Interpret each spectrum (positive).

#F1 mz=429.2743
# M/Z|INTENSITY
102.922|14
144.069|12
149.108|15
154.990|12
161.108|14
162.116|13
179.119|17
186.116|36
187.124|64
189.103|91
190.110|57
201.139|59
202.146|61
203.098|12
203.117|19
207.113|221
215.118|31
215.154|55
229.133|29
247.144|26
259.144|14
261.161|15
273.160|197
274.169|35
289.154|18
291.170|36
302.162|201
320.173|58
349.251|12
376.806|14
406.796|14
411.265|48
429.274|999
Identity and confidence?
Ion formula probably C25H37N2O4+. Estimated probability 0.51. Retention 7.2 min.
Peak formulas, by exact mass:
  m/z 149.108 C9H13N2+
  m/z 161.108 C10H13N2+
  m/z 179.119 C10H15N2O+
  m/z 186.116 C12H14N2+•
  m/z 187.124 C12H15N2+
  m/z 189.103 C11H13N2O+
  m/z 190.110 C11H14N2O+•
  m/z 201.139 C13H17N2+
  m/z 202.146 C13H18N2+•
  m/z 207.113 C11H15N2O2+
  m/z 215.118 C13H15N2O+
  m/z 215.154 C14H19N2+
  m/z 229.133 C14H17N2O+
  m/z 247.144 C14H19N2O2+
  m/z 259.144 C15H19N2O2+
  m/z 261.161 C15H21N2O2+
  m/z 273.160 C16H21N2O2+
  m/z 291.170 C16H23N2O3+
  m/z 302.162 C17H22N2O3+•
  m/z 320.173 C17H24N2O4+•
  m/z 411.265 C25H35N2O3+ loss of H2O
  m/z 429.274 precursor

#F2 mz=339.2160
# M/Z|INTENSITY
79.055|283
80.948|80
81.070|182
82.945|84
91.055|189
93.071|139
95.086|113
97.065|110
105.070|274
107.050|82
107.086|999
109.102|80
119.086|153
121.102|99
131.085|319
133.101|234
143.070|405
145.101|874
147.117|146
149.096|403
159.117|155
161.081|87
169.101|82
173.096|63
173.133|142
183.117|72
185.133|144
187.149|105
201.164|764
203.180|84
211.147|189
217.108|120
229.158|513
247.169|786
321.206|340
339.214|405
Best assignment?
Ion formula C19H31O5+; adduct and structure open. Estimated probability 1.00. Retention 7.2 min.
Peak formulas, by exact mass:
  m/z 79.055 C6H7+
  m/z 81.070 C6H9+
  m/z 91.055 C7H7+
  m/z 93.071 C7H9+
  m/z 95.086 C7H11+
  m/z 97.065 C6H9O+
  m/z 105.070 C8H9+
  m/z 107.050 C7H7O+
  m/z 107.086 C8H11+
  m/z 109.102 C8H13+
  m/z 119.086 C9H11+
  m/z 131.085 C10H11+
  m/z 143.070 C7H11O3+
  m/z 145.101 C11H13+
  m/z 147.117 C11H15+
  m/z 149.096 C10H13O+
  m/z 159.117 C12H15+
  m/z 161.081 C7H13O4+
  m/z 169.101 C13H13+
  m/z 173.096 C12H13O+
  m/z 173.133 C13H17+
  m/z 183.117 C14H15+
  m/z 185.133 C14H17+
  m/z 187.149 C14H19+
  m/z 201.164 C15H21+
  m/z 203.180 C15H23+
  m/z 217.108 C10H17O5+
  m/z 229.158 C16H21O+
  m/z 247.169 C16H23O2+ loss of C3H8O3
  m/z 321.206 C19H29O4+ loss of H2O
  m/z 339.214 precursor

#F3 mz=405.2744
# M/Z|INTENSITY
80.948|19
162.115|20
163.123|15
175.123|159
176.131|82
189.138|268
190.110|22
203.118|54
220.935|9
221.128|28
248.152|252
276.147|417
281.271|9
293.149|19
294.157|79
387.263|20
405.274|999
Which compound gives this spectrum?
Ion formula C23H37N2O4+; adduct and structure open. Estimated probability 0.92. Retention 7.2 min.
Peak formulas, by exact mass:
  m/z 175.123 C11H15N2+
  m/z 176.131 C11H16N2+•
  m/z 189.138 C12H17N2+
  m/z 203.118 C12H15N2O+
  m/z 221.128 C12H17N2O2+
  m/z 248.152 C14H20N2O2+•
  m/z 276.147 C15H20N2O3+•
  m/z 405.274 precursor

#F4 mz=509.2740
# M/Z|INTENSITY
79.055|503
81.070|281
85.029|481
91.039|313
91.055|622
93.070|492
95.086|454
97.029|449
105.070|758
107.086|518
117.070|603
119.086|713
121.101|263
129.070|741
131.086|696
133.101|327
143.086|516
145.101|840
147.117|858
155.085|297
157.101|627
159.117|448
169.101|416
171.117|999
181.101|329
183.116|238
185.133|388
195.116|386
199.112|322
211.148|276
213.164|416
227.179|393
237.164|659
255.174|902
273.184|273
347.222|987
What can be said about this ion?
Ion formula C27H41O9+; adduct and structure open. Estimated probability 0.97. Retention 7.3 min.
Peak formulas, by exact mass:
  m/z 79.055 C6H7+
  m/z 81.070 C6H9+
  m/z 85.029 C4H5O2+
  m/z 91.039 C3H7O3+
  m/z 91.055 C7H7+
  m/z 93.070 C7H9+
  m/z 95.086 C7H11+
  m/z 97.029 C5H5O2+
  m/z 105.070 C8H9+
  m/z 107.086 C8H11+
  m/z 117.070 C9H9+
  m/z 119.086 C9H11+
  m/z 129.070 C10H9+
  m/z 131.086 C10H11+
  m/z 143.086 C11H11+
  m/z 145.101 C11H13+
  m/z 147.117 C11H15+
  m/z 155.085 C12H11+
  m/z 157.101 C12H13+
  m/z 159.117 C12H15+
  m/z 169.101 C13H13+
  m/z 171.117 C13H15+
  m/z 181.101 C14H13+
  m/z 183.116 C14H15+
  m/z 185.133 C14H17+
  m/z 195.116 C15H15+
  m/z 199.112 C14H15O+
  m/z 211.148 C16H19+
  m/z 213.164 C16H21+
  m/z 227.179 C17H23+
  m/z 237.164 C18H21+
  m/z 255.174 C18H23O+
  m/z 347.222 C21H31O4+

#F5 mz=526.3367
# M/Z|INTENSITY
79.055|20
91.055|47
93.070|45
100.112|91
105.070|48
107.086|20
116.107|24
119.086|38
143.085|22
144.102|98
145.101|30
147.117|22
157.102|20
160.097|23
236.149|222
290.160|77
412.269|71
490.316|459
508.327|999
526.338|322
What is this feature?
Likely formula C28H47NO8 ([M+H]+, ion C28H48NO8+). Estimated probability 0.90. Retention 7.3 min.
Peak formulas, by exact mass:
  m/z 91.055 C7H7+
  m/z 93.070 C7H9+
  m/z 100.112 C6H14N+
  m/z 105.070 C8H9+
  m/z 144.102 C7H14NO2+
  m/z 236.149 C10H22NO5+
  m/z 290.160 C13H24NO6+
  m/z 412.269 C22H38NO6+
  m/z 490.316 C28H44NO6+ loss of 2 H2O
  m/z 508.327 C28H46NO7+ loss of H2O
  m/z 526.338 precursor

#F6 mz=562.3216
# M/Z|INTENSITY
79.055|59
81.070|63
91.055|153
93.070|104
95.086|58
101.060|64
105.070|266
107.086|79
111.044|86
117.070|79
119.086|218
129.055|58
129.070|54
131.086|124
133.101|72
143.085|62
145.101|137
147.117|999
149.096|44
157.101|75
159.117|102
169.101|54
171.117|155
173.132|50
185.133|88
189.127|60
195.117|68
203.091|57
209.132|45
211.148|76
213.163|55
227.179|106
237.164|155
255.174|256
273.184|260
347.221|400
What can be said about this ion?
Likely formula C27H44O11 ([M+NH4]+, ion C27H48NO11+). Estimated probability 0.97. Retention 7.4 min.
Peak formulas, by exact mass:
  m/z 79.055 C6H7+
  m/z 81.070 C6H9+
  m/z 91.055 C7H7+
  m/z 93.070 C7H9+
  m/z 95.086 C7H11+
  m/z 101.060 C5H9O2+
  m/z 105.070 C8H9+
  m/z 107.086 C8H11+
  m/z 111.044 C6H7O2+
  m/z 117.070 C9H9+
  m/z 119.086 C9H11+
  m/z 129.055 C6H9O3+
  m/z 129.070 C10H9+
  m/z 131.086 C10H11+
  m/z 143.085 C11H11+
  m/z 145.101 C11H13+
  m/z 147.117 C11H15+
  m/z 149.096 C10H13O+
  m/z 157.101 C12H13+
  m/z 159.117 C12H15+
  m/z 169.101 C13H13+
  m/z 171.117 C13H15+
  m/z 173.132 C13H17+
  m/z 185.133 C14H17+
  m/z 189.127 C13H17O+
  m/z 195.117 C15H15+
  m/z 203.091 C9H15O5+
  m/z 209.132 C16H17+
  m/z 211.148 C16H19+
  m/z 213.163 C16H21+
  m/z 227.179 C17H23+
  m/z 237.164 C18H21+
  m/z 255.174 C18H23O+
  m/z 273.184 C18H25O2+

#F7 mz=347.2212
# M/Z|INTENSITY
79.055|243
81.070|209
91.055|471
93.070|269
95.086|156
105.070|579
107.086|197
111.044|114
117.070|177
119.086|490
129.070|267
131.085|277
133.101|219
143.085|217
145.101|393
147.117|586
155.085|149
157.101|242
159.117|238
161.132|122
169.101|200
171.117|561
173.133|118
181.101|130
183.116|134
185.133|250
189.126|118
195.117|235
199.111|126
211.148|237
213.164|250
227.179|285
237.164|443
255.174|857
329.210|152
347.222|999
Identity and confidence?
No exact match. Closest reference: FA 20:5;O ([M+H-H2O]+ 301.2162), shifted by +46.0055 (+CH2O2). (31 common, 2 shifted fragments) Ion formula C21H31O4+. Treat the relationship as a lead only. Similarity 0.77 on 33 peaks. Possibly an in-source product of F6. Retention 7.4 min.
Peak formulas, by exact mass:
  m/z 79.055 C6H7+
  m/z 81.070 C6H9+
  m/z 91.055 C7H7+
  m/z 93.070 C7H9+
  m/z 95.086 C7H11+
  m/z 105.070 C8H9+
  m/z 107.086 C8H11+
  m/z 117.070 C9H9+
  m/z 119.086 C9H11+
  m/z 129.070 C10H9+
  m/z 131.085 C10H11+
  m/z 143.085 C11H11+
  m/z 145.101 C11H13+
  m/z 147.117 C11H15+
  m/z 155.085 C12H11+
  m/z 157.101 C12H13+
  m/z 159.117 C12H15+
  m/z 161.132 C12H17+
  m/z 169.101 C13H13+
  m/z 171.117 C13H15+
  m/z 173.133 C13H17+
  m/z 181.101 C14H13+
  m/z 183.116 C14H15+
  m/z 185.133 C14H17+
  m/z 237.164 C18H21+
  m/z 255.174 C18H23O+ loss of C3H8O3
  m/z 347.222 precursor

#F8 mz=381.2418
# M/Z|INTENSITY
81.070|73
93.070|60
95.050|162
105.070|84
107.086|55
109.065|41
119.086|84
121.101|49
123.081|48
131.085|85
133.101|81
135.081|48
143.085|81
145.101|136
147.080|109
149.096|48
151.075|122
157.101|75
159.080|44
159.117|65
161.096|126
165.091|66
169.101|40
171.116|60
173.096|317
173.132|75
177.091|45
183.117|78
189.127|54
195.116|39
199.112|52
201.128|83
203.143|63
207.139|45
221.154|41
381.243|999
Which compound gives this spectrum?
Ion formula C25H33O3+; adduct and structure open. Estimated probability 0.96. Retention 7.4 min.
Peak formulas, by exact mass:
  m/z 81.070 C6H9+
  m/z 93.070 C7H9+
  m/z 95.050 C6H7O+
  m/z 105.070 C8H9+
  m/z 107.086 C8H11+
  m/z 109.065 C7H9O+
  m/z 119.086 C9H11+
  m/z 123.081 C8H11O+
  m/z 131.085 C10H11+
  m/z 135.081 C9H11O+
  m/z 143.085 C11H11+
  m/z 145.101 C11H13+
  m/z 147.080 C10H11O+
  m/z 149.096 C10H13O+
  m/z 151.075 C9H11O2+
  m/z 157.101 C12H13+
  m/z 159.080 C11H11O+
  m/z 159.117 C12H15+
  m/z 161.096 C11H13O+
  m/z 165.091 C10H13O2+
  m/z 169.101 C13H13+
  m/z 171.116 C13H15+
  m/z 173.096 C12H13O+
  m/z 173.132 C13H17+
  m/z 177.091 C11H13O2+
  m/z 183.117 C14H15+
  m/z 189.127 C13H17O+
  m/z 195.116 C15H15+
  m/z 199.112 C14H15O+
  m/z 201.128 C14H17O+
  m/z 203.143 C14H19O+
  m/z 207.139 C13H19O2+
  m/z 221.154 C14H21O2+
  m/z 381.243 precursor

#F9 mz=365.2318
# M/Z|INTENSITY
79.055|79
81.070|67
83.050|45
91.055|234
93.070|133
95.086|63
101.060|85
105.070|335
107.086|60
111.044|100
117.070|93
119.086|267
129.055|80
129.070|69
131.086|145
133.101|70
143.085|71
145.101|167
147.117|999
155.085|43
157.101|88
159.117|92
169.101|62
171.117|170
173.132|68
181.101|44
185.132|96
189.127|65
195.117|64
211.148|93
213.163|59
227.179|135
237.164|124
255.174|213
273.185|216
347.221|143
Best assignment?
Ion formula C21H33O5+; adduct and structure open. Estimated probability 1.00. Retention 7.4 min.
Peak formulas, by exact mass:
  m/z 79.055 C6H7+
  m/z 81.070 C6H9+
  m/z 83.050 C5H7O+
  m/z 91.055 C7H7+
  m/z 93.070 C7H9+
  m/z 95.086 C7H11+
  m/z 101.060 C5H9O2+
  m/z 105.070 C8H9+
  m/z 107.086 C8H11+
  m/z 111.044 C6H7O2+
  m/z 117.070 C9H9+
  m/z 119.086 C9H11+
  m/z 129.055 C6H9O3+
  m/z 129.070 C10H9+
  m/z 131.086 C10H11+
  m/z 143.085 C11H11+
  m/z 145.101 C11H13+
  m/z 147.117 C11H15+
  m/z 155.085 C12H11+
  m/z 157.101 C12H13+
  m/z 159.117 C12H15+
  m/z 169.101 C13H13+
  m/z 171.117 C13H15+
  m/z 173.132 C13H17+
  m/z 181.101 C14H13+
  m/z 185.132 C14H17+
  m/z 189.127 C13H17O+
  m/z 195.117 C15H15+
  m/z 213.163 C16H21+
  m/z 227.179 C17H23+
  m/z 237.164 C18H21+
  m/z 255.174 C18H23O+
  m/z 273.185 C18H25O2+ loss of C3H8O3
  m/z 347.221 C21H31O4+ loss of H2O

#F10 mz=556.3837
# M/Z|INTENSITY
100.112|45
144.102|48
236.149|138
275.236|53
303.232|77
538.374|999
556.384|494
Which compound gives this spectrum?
Ion formula probably C30H54NO8+. Estimated probability 0.69. Retention 7.4 min.
Peak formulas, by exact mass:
  m/z 100.112 C6H14N+
  m/z 144.102 C7H14NO2+
  m/z 236.149 C10H22NO5+
  m/z 303.232 C20H31O2+
  m/z 538.374 C30H52NO7+ loss of H2O
  m/z 556.384 precursor

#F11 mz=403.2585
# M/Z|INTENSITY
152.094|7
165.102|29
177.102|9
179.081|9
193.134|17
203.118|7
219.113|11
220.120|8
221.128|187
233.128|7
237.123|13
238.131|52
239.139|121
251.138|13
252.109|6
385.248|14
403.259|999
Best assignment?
Ion C23H35N2O4+; neutral C23H34N2O4, RDBE 8; structure open. Retention 7.5 min.
Peak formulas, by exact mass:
  m/z 165.102 C9H13N2O+
  m/z 177.102 C10H13N2O+
  m/z 179.081 C9H11N2O2+
  m/z 193.134 C11H17N2O+
  m/z 219.113 C12H15N2O2+
  m/z 221.128 C12H17N2O2+
  m/z 237.123 C12H17N2O3+
  m/z 238.131 C12H18N2O3+•
  m/z 239.139 C12H19N2O3+
  m/z 251.138 C13H19N2O3+
  m/z 403.259 precursor

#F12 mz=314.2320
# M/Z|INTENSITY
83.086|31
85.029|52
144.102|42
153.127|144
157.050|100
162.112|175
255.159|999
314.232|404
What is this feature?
Ion formula C17H32NO4+; adduct and structure open. Estimated probability 1.00. Retention 7.5 min.
Peak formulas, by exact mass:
  m/z 85.029 C4H5O2+
  m/z 144.102 C7H14NO2+
  m/z 153.127 C10H17O+
  m/z 157.050 C7H9O4+
  m/z 162.112 C7H16NO3+
  m/z 255.159 C14H23O4+ loss of C3H9N
  m/z 314.232 precursor

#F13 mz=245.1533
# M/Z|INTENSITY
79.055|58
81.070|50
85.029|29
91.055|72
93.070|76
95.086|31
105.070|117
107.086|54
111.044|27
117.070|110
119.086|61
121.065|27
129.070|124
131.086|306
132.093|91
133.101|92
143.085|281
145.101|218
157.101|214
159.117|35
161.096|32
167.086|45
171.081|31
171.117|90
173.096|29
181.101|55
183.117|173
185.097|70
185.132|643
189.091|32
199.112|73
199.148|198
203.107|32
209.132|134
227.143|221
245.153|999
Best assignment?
Ion formula C16H21O2+; adduct and structure open. Estimated probability 1.00. Retention 7.6 min.
Peak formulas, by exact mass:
  m/z 79.055 C6H7+
  m/z 81.070 C6H9+
  m/z 85.029 C4H5O2+
  m/z 91.055 C7H7+
  m/z 93.070 C7H9+
  m/z 95.086 C7H11+
  m/z 105.070 C8H9+
  m/z 107.086 C8H11+
  m/z 111.044 C6H7O2+
  m/z 117.070 C9H9+
  m/z 119.086 C9H11+
  m/z 121.065 C8H9O+
  m/z 129.070 C10H9+
  m/z 131.086 C10H11+
  m/z 132.093 C10H12+•
  m/z 143.085 C11H11+
  m/z 145.101 C11H13+
  m/z 157.101 C12H13+ loss of C4H8O2
  m/z 159.117 C12H15+ loss of C4H6O2
  m/z 161.096 C11H13O+ loss of C5H8O
  m/z 167.086 C13H11+ loss of C3H10O2
  m/z 171.081 C12H11O+ loss of C4H10O
  m/z 171.117 C13H15+ loss of C3H6O2
  m/z 173.096 C12H13O+ loss of C4H8O
  m/z 181.101 C14H13+ loss of C2H8O2
  m/z 183.117 C14H15+ loss of C2H6O2
  m/z 185.097 C13H13O+ loss of C3H8O
  m/z 185.132 C14H17+ loss of C2H4O2
  m/z 189.091 C12H13O2+ loss of C4H8
  m/z 199.112 C14H15O+ loss of C2H6O
  m/z 199.148 C15H19+ loss of CH2O2
  m/z 203.107 C13H15O2+ loss of C3H6
  m/z 209.132 C16H17+ loss of 2 H2O
  m/z 227.143 C16H19O+ loss of H2O
  m/z 245.153 precursor

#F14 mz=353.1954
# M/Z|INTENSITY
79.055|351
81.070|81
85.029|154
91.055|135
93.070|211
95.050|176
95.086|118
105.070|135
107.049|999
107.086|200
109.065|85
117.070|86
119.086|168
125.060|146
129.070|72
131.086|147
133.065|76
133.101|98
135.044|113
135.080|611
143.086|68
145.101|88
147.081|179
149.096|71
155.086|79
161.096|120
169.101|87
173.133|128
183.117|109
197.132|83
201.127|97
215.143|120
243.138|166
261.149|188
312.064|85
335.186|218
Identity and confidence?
Likely formula C19H28O6 ([M+H]+, ion C19H29O6+). Estimated probability 0.82. Retention 7.6 min.
Peak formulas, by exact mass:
  m/z 79.055 C6H7+
  m/z 81.070 C6H9+
  m/z 85.029 C4H5O2+
  m/z 91.055 C7H7+
  m/z 93.070 C7H9+
  m/z 95.050 C6H7O+
  m/z 95.086 C7H11+
  m/z 105.070 C8H9+
  m/z 107.049 C7H7O+
  m/z 107.086 C8H11+
  m/z 109.065 C7H9O+
  m/z 117.070 C9H9+
  m/z 119.086 C9H11+
  m/z 125.060 C7H9O2+
  m/z 129.070 C10H9+
  m/z 131.086 C10H11+
  m/z 133.065 C9H9O+
  m/z 135.044 C8H7O2+
  m/z 135.080 C9H11O+
  m/z 143.086 C11H11+
  m/z 145.101 C11H13+
  m/z 147.081 C10H11O+
  m/z 149.096 C10H13O+
  m/z 155.086 C12H11+
  m/z 161.096 C11H13O+
  m/z 169.101 C13H13+
  m/z 173.133 C13H17+
  m/z 183.117 C14H15+
  m/z 201.127 C14H17O+
  m/z 215.143 C15H19O+
  m/z 243.138 C16H19O2+
  m/z 261.149 C16H21O3+ loss of C3H8O3
  m/z 335.186 C19H27O5+ loss of H2O

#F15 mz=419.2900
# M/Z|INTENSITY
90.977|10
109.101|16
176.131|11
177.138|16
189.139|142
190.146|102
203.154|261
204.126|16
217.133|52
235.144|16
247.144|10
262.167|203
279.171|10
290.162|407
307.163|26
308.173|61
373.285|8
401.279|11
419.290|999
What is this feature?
Ion formula probably C24H39N2O4+. Estimated probability 0.53. Retention 7.7 min.
Peak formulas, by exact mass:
  m/z 189.139 C12H17N2+
  m/z 190.146 C12H18N2+•
  m/z 203.154 C13H19N2+
  m/z 217.133 C13H17N2O+
  m/z 262.167 C15H22N2O2+•
  m/z 290.162 C16H22N2O3+•
  m/z 308.173 C16H24N2O4+•
  m/z 419.290 precursor

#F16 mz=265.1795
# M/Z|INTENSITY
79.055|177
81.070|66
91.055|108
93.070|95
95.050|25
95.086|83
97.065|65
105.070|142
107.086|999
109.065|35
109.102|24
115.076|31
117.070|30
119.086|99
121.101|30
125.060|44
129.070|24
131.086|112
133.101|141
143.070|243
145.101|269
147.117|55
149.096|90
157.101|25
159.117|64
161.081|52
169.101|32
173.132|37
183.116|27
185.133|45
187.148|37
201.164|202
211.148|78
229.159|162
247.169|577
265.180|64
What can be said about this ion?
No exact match. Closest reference: FA 18:2;O3 ([M+H-2H2O]+ 293.2111), shifted by -28.0313 (-C2H4). (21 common, 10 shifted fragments) Ion formula C16H25O3+. The link is tentative. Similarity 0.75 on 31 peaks. Retention 7.7 min.
Peak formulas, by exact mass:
  m/z 79.055 C6H7+
  m/z 81.070 C6H9+
  m/z 91.055 C7H7+
  m/z 93.070 C7H9+
  m/z 95.050 C6H7O+
  m/z 95.086 C7H11+
  m/z 97.065 C6H9O+
  m/z 105.070 C8H9+
  m/z 107.086 C8H11+
  m/z 109.065 C7H9O+
  m/z 109.102 C8H13+
  m/z 117.070 C9H9+
  m/z 119.086 C9H11+
  m/z 131.086 C10H11+
  m/z 145.101 C11H13+
  m/z 147.117 C11H15+
  m/z 149.096 C10H13O+
  m/z 159.117 C12H15+
  m/z 173.132 C13H17+ loss of C3H8O3
  m/z 183.116 C14H15+ loss of C2H10O3
  m/z 201.164 C15H21+ loss of CH2O2 + H2O
  m/z 211.148 C16H19+ loss of 3 H2O
  m/z 229.159 C16H21O+ loss of 2 H2O
  m/z 247.169 C16H23O2+ loss of H2O
  m/z 265.180 precursor

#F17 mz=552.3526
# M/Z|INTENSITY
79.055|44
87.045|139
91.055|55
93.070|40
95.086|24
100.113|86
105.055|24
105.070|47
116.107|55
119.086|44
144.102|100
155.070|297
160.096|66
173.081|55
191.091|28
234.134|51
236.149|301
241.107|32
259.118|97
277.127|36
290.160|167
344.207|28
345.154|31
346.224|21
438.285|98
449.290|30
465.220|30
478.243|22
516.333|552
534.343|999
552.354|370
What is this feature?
Ion formula C30H50NO8+; adduct and structure open. Estimated probability 0.95. Retention 7.8 min.
Peak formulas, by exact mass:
  m/z 79.055 C6H7+
  m/z 87.045 C4H7O2+
  m/z 91.055 C7H7+
  m/z 93.070 C7H9+
  m/z 100.113 C6H14N+
  m/z 105.070 C8H9+
  m/z 116.107 C6H14NO+
  m/z 119.086 C9H11+
  m/z 144.102 C7H14NO2+
  m/z 155.070 C8H11O3+
  m/z 160.096 C7H14NO3+
  m/z 173.081 C8H13O4+
  m/z 234.134 C10H20NO5+
  m/z 236.149 C10H22NO5+
  m/z 259.118 C12H19O6+
  m/z 290.160 C13H24NO6+
  m/z 438.285 C24H40NO6+
  m/z 516.333 C30H46NO6+ loss of 2 H2O
  m/z 534.343 C30H48NO7+ loss of H2O
  m/z 552.354 precursor

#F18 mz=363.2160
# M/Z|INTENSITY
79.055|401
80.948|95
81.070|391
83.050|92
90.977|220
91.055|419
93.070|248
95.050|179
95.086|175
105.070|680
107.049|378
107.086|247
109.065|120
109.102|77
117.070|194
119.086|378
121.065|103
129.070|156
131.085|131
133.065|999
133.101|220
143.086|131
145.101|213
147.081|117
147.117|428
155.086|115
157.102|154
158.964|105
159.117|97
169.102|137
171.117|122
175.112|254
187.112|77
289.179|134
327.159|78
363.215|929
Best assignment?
Ion formula C21H31O5+; adduct and structure open. Estimated probability 0.99. Retention 7.8 min.
Peak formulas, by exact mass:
  m/z 79.055 C6H7+
  m/z 81.070 C6H9+
  m/z 83.050 C5H7O+
  m/z 91.055 C7H7+
  m/z 93.070 C7H9+
  m/z 95.050 C6H7O+
  m/z 95.086 C7H11+
  m/z 105.070 C8H9+
  m/z 107.049 C7H7O+
  m/z 107.086 C8H11+
  m/z 109.065 C7H9O+
  m/z 109.102 C8H13+
  m/z 117.070 C9H9+
  m/z 119.086 C9H11+
  m/z 121.065 C8H9O+
  m/z 129.070 C10H9+
  m/z 131.085 C10H11+
  m/z 133.065 C9H9O+
  m/z 143.086 C11H11+
  m/z 145.101 C11H13+
  m/z 147.081 C10H11O+
  m/z 147.117 C11H15+
  m/z 155.086 C12H11+
  m/z 157.102 C12H13+
  m/z 159.117 C12H15+
  m/z 169.102 C13H13+
  m/z 171.117 C13H15+
  m/z 175.112 C12H15O+
  m/z 187.112 C13H15O+
  m/z 363.215 precursor

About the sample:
Source given for the study: environmental samples
Mass spectrometer: Q Exactive
Preparation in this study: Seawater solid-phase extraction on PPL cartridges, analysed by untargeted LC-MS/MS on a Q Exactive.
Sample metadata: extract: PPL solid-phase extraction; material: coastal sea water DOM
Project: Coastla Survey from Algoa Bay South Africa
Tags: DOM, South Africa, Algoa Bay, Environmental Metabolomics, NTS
